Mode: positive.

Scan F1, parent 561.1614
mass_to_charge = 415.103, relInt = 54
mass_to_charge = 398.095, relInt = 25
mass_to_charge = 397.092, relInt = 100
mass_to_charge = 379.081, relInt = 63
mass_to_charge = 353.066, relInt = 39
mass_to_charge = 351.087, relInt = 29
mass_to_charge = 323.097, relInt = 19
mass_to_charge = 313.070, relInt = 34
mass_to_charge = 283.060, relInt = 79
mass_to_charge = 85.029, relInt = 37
[M+H]+ of C27H28O13: cassiaoccidentalin A, CC1OC(c2c(O)cc3oc(-c4ccc(O)cc4)cc(=O)c3c2O)C(OC2OC(C)C(O)C(O)C2O)C(=O)C1O, or an isomer much like it. Likely class: Flavonoids. Elutes at 179 s.
Peak formulas, by exact mass: 85.029: C4H5O2+; 283.060: C16H11O5+; 313.070: C17H13O6+; 323.097: C12H19O10+; 351.087: C20H15O6+; 353.066: C19H13O7+; 379.081: C21H15O7+; 397.092: C21H17O8+; 415.103: C21H19O9+
Structure candidates for C27H28O13 [M+H]+, most likely first: cassiaoccidentalin A, CC1OC(c2c(O)cc3oc(-c4ccc(O)cc4)cc(=O)c3c2O)C(OC2OC(C)C(O)C(O)C2O)C(=O)C1O (0.17); CC1OC(c2c(O)cc(O)c3c(=O)cc(-c4ccc(O)cc4)oc23)C(OC2OC(C)C(O)C(O)C2O)C(=O)C1O (0.04); not listed (0.79)

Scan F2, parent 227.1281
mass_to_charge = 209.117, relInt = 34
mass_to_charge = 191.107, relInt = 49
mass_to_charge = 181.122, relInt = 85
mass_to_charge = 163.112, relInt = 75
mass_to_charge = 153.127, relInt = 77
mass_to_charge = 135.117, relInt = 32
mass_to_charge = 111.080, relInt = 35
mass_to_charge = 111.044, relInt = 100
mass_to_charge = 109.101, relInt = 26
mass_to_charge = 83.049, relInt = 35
Ion formula C12H19O4+; adduct and structure open. Elutes at 180 s.
Peak formulas, by exact mass: 83.049: C5H7O+; 109.101: C8H13+; 111.044: C6H7O2+; 111.080: C7H11O+; 135.117: C10H15+; 153.127: C10H17O+; 163.112: C11H15O+; 181.122: C11H17O2+; 191.107: C12H15O2+; 209.117: C12H17O3+

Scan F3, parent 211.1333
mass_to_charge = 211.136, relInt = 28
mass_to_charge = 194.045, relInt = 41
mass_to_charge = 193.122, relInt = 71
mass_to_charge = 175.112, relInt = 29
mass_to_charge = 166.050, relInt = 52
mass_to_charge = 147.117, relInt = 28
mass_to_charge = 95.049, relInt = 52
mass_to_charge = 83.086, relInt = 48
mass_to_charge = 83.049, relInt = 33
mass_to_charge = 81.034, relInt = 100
Ion formula C12H19O3+; adduct and structure open. Elutes at 183 s.
Peak formulas, by exact mass: 81.034: C5H5O+; 83.049: C5H7O+; 83.086: C6H11+; 95.049: C6H7O+; 147.117: C11H15+; 175.112: C12H15O+; 193.122: C12H17O2+

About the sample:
Organism or sample type: Zea mays
MS platform: Q-Exactive
Preparation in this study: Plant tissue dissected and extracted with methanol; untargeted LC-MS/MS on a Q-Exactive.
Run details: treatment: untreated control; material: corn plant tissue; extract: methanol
Project: Corn-Bacillus Interaction V
